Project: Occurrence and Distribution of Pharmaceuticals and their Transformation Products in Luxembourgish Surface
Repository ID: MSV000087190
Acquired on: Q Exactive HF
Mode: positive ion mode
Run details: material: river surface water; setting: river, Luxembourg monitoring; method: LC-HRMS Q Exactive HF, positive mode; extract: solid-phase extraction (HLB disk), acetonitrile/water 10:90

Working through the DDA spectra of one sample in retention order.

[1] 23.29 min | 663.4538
(57.070 : 4),(383.141 : 5) <C22H24O4P+>,(439.204 : 32) <C26H32O4P+>,(495.267 : 100) <C30H40O4P+>,(551.329 : 19) <C34H48O4P+>
What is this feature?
Tris(2,4-di-tert-butylphenyl)phosphate, C42H63O4P, [M+H]+, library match (level 2). SMILES O(c1ccc(C(C)(C)C)cc1C(C)(C)C)P(=O)(Oc1ccc(C(C)(C)C)cc1C(C)(C)C)Oc1ccc(C(C)(C)C)cc1C(C)(C)C

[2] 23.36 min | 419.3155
(57.070 : 51) <C4H9+>,(71.086 : 100) <C5H11+>,(85.101 : 54) <C6H13+>,(149.024 : 80) <C8H5O3+>,(181.050 : 2)
Which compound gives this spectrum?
Level 4: C26H43O4+.

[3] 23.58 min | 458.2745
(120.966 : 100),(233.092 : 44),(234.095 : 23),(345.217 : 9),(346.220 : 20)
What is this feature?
Not annotated.

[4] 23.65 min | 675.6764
(57.070 : 47) <C4H9+>,(69.070 : 54) <C5H9+>,(71.086 : 34) <C5H11+>,(81.070 : 51) <C6H9+>,(83.086 : 81) <C6H11+>,(85.101 : 28) <C6H13+>,(95.086 : 57) <C7H11+>,(97.101 : 89) <C7H13+>,(109.101 : 42) <C8H13+>,(111.117 : 50) <C8H15+>,(114.092 : 33) <C6H12NO+>,(121.101 : 34) <C9H13+>,(128.107 : 29) <C7H14NO+>,(135.117 : 44) <C10H15+>,(149.133 : 38) <C11H17+>,(303.305 : 59) <C22H39+>,(321.315 : 60) <C22H41O+>,(338.342 : 100) <C22H44NO+>
Which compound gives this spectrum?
Composition C44H87N2O2+; not identified further. Confidence 0.99.

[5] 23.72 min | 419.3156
(57.070 : 16) <C4H9+>,(71.086 : 33) <C5H11+>,(85.101 : 13) <C6H13+>,(149.024 : 100) <C8H5O3+>,(163.039 : 3),(181.050 : 3),(351.101 : 3)
Best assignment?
Formula only (level 4): ion C26H43O4+; adduct uncertain.

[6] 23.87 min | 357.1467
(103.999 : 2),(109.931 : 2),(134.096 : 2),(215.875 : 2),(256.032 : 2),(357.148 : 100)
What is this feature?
No annotation.

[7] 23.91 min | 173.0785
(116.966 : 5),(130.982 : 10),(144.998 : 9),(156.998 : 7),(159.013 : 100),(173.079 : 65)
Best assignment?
No confident match or formula.

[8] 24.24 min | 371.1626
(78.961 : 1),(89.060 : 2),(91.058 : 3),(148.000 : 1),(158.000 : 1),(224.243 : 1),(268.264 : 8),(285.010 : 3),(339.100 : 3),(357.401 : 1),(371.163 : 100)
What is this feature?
Not annotated.
